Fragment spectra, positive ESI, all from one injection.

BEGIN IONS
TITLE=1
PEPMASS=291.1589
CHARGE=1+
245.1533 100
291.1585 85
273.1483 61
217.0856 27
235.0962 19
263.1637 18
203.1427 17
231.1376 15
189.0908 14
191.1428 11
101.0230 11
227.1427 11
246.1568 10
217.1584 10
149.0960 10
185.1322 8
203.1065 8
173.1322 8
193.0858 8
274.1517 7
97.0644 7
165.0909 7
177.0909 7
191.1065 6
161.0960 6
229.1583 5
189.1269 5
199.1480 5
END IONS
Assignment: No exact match. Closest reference: Terrecyclic Acid, C=C1C(=O)CC2C3CCC(C(=O)O)C12CC3(C)C ([M+H]+ 249.1485), shifted by +42.0106 (+C2H2O). Ion C17H23O4+, neutral C17H22O4. Most simply an acetyl group added, position undetermined. Treat the relationship as a lead only. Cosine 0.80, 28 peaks. Elutes at 835 s.
Assigned peaks: 149.0960 C10H13O+; 161.0960 C11H13O+; 165.0909 C10H13O2+; 177.0909 C11H13O2+; 185.1322 C14H17+; 189.0908 C12H13O2+; 189.1269 C13H17O+; 193.0858 C11H13O3+; 203.1065 C13H15O2+; 203.1427 C14H19O+; 217.0856 C13H13O3+; 217.1584 C15H21O+; 227.1427 C16H19O+; 229.1583 C16H21O+; 231.1376 C15H19O2+; 235.0962 C13H15O4+; 245.1533 C16H21O2+; 263.1637 C16H23O3+; 273.1483 C17H21O3+; 291.1585 C17H23O4+ precursor

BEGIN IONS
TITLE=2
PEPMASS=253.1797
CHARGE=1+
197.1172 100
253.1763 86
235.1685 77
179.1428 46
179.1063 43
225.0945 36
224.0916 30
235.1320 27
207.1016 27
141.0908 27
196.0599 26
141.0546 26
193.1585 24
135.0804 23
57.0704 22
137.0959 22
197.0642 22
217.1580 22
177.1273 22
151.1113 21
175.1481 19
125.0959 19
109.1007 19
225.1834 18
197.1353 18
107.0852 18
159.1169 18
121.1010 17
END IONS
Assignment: Likely formula C15H24O3 ([M+H]+, ion C15H25O3+). Confidence 0.92. Elutes at 841 s.
Assigned peaks: 57.0704 C4H9+; 107.0852 C8H11+; 109.1007 C8H13+; 121.1010 C9H13+; 125.0959 C8H13O+; 135.0804 C9H11O+; 137.0959 C9H13O+; 141.0546 C7H9O3+; 141.0908 C8H13O2+; 151.1113 C10H15O+; 159.1169 C12H15+; 175.1481 C13H19+; 177.1273 C12H17O+; 179.1063 C11H15O2+; 179.1428 C12H19O+; 193.1585 C13H21O+; 197.1172 C11H17O3+; 217.1580 C15H21O+; 235.1685 C15H23O2+

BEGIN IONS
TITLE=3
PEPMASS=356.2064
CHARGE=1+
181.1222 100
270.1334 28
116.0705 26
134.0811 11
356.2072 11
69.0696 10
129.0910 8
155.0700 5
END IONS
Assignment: Composition C18H30NO6+; not identified further. Confidence 0.90. Elutes at 842 s.
Assigned peaks: 69.0696 C5H9+; 116.0705 C5H10NO2+; 129.0910 C7H13O2+; 134.0811 C5H12NO3+; 155.0700 C8H11O3+; 181.1222 C11H17O2+; 270.1334 C13H20NO5+; 356.2072 C18H30NO6+ precursor

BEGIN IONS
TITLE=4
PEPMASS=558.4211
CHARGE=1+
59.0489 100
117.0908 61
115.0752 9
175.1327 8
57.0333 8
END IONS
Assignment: [M+NH4]+ of C27H56O10: PPG (9), CC(O)COC(C)COC(C)COC(C)COC(C)COC(C)COC(C)COC(C)COC(C)CO. Confidence 0.97. Elutes at 846 s.
Assigned peaks: 57.0333 C3H5O+; 59.0489 C3H7O+; 115.0752 C6H11O2+; 117.0908 C6H13O2+; 175.1327 C9H19O3+
Structure candidates for C27H56O10 [M+NH4]+, most likely first: PPG (9), CC(O)COC(C)COC(C)COC(C)COC(C)COC(C)COC(C)COC(C)COC(C)CO: 97%; something else: 3%

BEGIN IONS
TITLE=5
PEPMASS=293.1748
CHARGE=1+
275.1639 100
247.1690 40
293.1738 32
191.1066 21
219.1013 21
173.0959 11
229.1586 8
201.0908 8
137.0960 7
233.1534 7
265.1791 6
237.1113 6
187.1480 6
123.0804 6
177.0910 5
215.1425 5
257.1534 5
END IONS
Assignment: Likely formula C17H24O4 ([M+H]+, ion C17H25O4+). Confidence 0.83. Elutes at 848 s.
Assigned peaks: 123.0804 C8H11O+; 137.0960 C9H13O+; 173.0959 C12H13O+; 177.0910 C11H13O2+; 187.1480 C14H19+; 191.1066 C12H15O2+; 215.1425 C15H19O+; 219.1013 C13H15O3+; 229.1586 C16H21O+; 233.1534 C15H21O2+; 237.1113 C13H17O4+; 247.1690 C16H23O2+; 257.1534 C17H21O2+; 265.1791 C16H25O3+; 275.1639 C17H23O3+; 293.1738 C17H25O4+ precursor

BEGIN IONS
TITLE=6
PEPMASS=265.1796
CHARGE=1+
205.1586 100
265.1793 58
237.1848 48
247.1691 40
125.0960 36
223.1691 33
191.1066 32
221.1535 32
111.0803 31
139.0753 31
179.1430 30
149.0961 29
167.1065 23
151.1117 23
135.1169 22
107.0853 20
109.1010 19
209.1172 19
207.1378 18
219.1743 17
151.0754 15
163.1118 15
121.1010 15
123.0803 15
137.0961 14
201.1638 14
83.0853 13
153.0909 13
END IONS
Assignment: Composition C16H25O3+; not identified further. Confidence 1.00. Elutes at 851 s.
Assigned peaks: 83.0853 C6H11+; 107.0853 C8H11+; 109.1010 C8H13+; 111.0803 C7H11O+; 121.1010 C9H13+; 123.0803 C8H11O+; 125.0960 C8H13O+; 135.1169 C10H15+; 137.0961 C9H13O+; 139.0753 C8H11O2+; 149.0961 C10H13O+; 151.0754 C9H11O2+; 151.1117 C10H15O+; 153.0909 C9H13O2+; 163.1118 C11H15O+; 167.1065 C10H15O2+; 179.1430 C12H19O+; 191.1066 C12H15O2+; 201.1638 C15H21+; 205.1586 C14H21O+; 207.1378 C13H19O2+; 209.1172 C12H17O3+; 219.1743 C15H23O+; 221.1535 C14H21O2+; 223.1691 C14H23O2+; 237.1848 C15H25O2+; 247.1691 C16H23O2+; 265.1793 C16H25O3+ precursor

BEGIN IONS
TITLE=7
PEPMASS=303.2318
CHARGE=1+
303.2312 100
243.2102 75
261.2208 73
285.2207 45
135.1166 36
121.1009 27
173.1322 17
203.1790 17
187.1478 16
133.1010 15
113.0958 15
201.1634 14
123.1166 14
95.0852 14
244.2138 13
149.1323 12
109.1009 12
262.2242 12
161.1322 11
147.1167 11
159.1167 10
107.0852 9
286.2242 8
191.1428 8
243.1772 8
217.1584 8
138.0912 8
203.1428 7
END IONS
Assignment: Composition C20H31O2+; not identified further. Confidence 1.00. Elutes at 853 s.
Assigned peaks: 95.0852 C7H11+; 107.0852 C8H11+; 109.1009 C8H13+; 113.0958 C7H13O+; 121.1009 C9H13+; 123.1166 C9H15+; 133.1010 C10H13+; 135.1166 C10H15+; 147.1167 C11H15+; 149.1323 C11H17+; 159.1167 C12H15+; 161.1322 C12H17+; 173.1322 C13H17+; 187.1478 C14H19+; 191.1428 C13H19O+; 201.1634 C15H21+; 203.1428 C14H19O+; 203.1790 C15H23+; 217.1584 C15H21O+; 243.2102 C18H27+; 261.2208 C18H29O+; 285.2207 C20H29O+; 303.2312 C20H31O2+ precursor

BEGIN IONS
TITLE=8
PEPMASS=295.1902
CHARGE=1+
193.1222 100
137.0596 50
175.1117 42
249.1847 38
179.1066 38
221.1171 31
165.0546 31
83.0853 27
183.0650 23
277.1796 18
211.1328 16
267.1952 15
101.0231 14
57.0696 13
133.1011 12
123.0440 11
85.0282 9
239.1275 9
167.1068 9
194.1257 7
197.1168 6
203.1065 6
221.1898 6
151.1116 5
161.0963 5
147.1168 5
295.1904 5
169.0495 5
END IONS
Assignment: Composition C17H27O4+; not identified further. Confidence 0.99. Elutes at 855 s.
Assigned peaks: 57.0696 C4H9+; 83.0853 C6H11+; 85.0282 C4H5O2+; 101.0231 C4H5O3+; 123.0440 C7H7O2+; 133.1011 C10H13+; 137.0596 C8H9O2+; 147.1168 C11H15+; 151.1116 C10H15O+; 161.0963 C11H13O+; 165.0546 C9H9O3+; 167.1068 C10H15O2+; 169.0495 C8H9O4+; 175.1117 C12H15O+; 179.1066 C11H15O2+; 183.0650 C9H11O4+; 193.1222 C12H17O2+; 197.1168 C11H17O3+; 211.1328 C12H19O3+; 221.1171 C13H17O3+; 221.1898 C15H25O+; 239.1275 C13H19O4+; 249.1847 C16H25O2+; 267.1952 C16H27O3+; 277.1796 C17H25O3+; 295.1904 C17H27O4+ precursor

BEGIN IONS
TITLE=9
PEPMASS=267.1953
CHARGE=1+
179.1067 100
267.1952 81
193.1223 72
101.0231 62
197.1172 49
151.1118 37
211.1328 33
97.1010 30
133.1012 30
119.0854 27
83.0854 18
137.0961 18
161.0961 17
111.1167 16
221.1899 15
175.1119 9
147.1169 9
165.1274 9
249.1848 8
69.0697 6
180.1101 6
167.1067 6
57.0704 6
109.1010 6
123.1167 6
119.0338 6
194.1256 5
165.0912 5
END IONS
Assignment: Composition C16H27O3+; not identified further. Confidence 1.00. Possibly an in-source product of scan 8. Elutes at 856 s.
Assigned peaks: 57.0704 C4H9+; 69.0697 C5H9+; 83.0854 C6H11+; 97.1010 C7H13+; 101.0231 C4H5O3+; 109.1010 C8H13+; 111.1167 C8H15+; 119.0854 C9H11+; 123.1167 C9H15+; 133.1012 C10H13+; 137.0961 C9H13O+; 147.1169 C11H15+; 151.1118 C10H15O+; 165.0912 C10H13O2+; 165.1274 C11H17O+; 167.1067 C10H15O2+; 179.1067 C11H15O2+; 193.1223 C12H17O2+; 197.1172 C11H17O3+; 211.1328 C12H19O3+; 221.1899 C15H25O+; 249.1848 C16H25O2+; 267.1952 C16H27O3+ precursor

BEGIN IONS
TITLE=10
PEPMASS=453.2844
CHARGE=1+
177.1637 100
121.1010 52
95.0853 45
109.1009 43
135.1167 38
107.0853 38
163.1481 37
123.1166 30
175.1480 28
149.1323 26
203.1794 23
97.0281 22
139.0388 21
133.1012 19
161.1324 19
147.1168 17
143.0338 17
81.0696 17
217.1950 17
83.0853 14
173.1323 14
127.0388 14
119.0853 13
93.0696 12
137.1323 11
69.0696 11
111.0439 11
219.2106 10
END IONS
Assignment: Composition C25H41O7+; not identified further. Confidence 0.93. Elutes at 865 s.
Assigned peaks: 69.0696 C5H9+; 81.0696 C6H9+; 83.0853 C6H11+; 93.0696 C7H9+; 95.0853 C7H11+; 97.0281 C5H5O2+; 107.0853 C8H11+; 109.1009 C8H13+; 111.0439 C6H7O2+; 119.0853 C9H11+; 121.1010 C9H13+; 123.1166 C9H15+; 127.0388 C6H7O3+; 133.1012 C10H13+; 135.1167 C10H15+; 137.1323 C10H17+; 139.0388 C7H7O3+; 143.0338 C6H7O4+; 147.1168 C11H15+; 149.1323 C11H17+; 161.1324 C12H17+; 163.1481 C12H19+; 173.1323 C13H17+; 175.1480 C13H19+; 177.1637 C13H21+; 203.1794 C15H23+; 217.1950 C16H25+; 219.2106 C16H27+

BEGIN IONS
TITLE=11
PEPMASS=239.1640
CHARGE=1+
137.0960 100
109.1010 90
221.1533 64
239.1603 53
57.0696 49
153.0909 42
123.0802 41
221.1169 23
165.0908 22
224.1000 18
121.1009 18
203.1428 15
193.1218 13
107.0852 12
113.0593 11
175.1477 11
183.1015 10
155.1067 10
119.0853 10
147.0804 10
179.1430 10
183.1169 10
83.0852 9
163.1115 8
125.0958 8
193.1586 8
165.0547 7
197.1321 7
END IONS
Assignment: Likely formula C14H22O3 ([M+H]+, ion C14H23O3+). Confidence 0.89. Elutes at 866 s.
Assigned peaks: 57.0696 C4H9+; 83.0852 C6H11+; 107.0852 C8H11+; 109.1010 C8H13+; 113.0593 C6H9O2+; 119.0853 C9H11+; 121.1009 C9H13+; 123.0802 C8H11O+; 125.0958 C8H13O+; 137.0960 C9H13O+; 153.0909 C9H13O2+; 155.1067 C9H15O2+; 163.1115 C11H15O+; 165.0908 C10H13O2+; 175.1477 C13H19+; 179.1430 C12H19O+; 183.1015 C10H15O3+; 193.1218 C12H17O2+; 193.1586 C13H21O+; 203.1428 C14H19O+; 221.1533 C14H21O2+

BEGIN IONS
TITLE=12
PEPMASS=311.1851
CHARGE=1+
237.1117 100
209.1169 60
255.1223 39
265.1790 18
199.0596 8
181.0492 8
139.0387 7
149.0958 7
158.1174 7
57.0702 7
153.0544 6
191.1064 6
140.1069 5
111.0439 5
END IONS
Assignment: Composition C17H27O5+; not identified further. Confidence 0.99. Elutes at 868 s.
Assigned peaks: 57.0702 C4H9+; 111.0439 C6H7O2+; 139.0387 C7H7O3+; 149.0958 C10H13O+; 153.0544 C8H9O3+; 181.0492 C9H9O4+; 191.1064 C12H15O2+; 199.0596 C9H11O5+; 209.1169 C12H17O3+; 237.1117 C13H17O4+; 255.1223 C13H19O5+; 265.1790 C16H25O3+

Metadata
Organism or sample type: Ostreopsis
Mass spectrometer: LTQ Orbitrap Elite
Study design: Non-targeted LC-MS/MS of the exometabolome of an Ostreopsis dinoflagellate culture. Supernatant was extracted on PPL cartridges at pH 2 and pH 8 and compared with blanks and a palytoxin standard.
This injection: material: culture supernatant; extract: PPL solid phase extraction at pH 8
Study: Non-targted LC-MS/MS of Ostreopsis exometabolome from culture PPL extracts and PLTX standard
Repository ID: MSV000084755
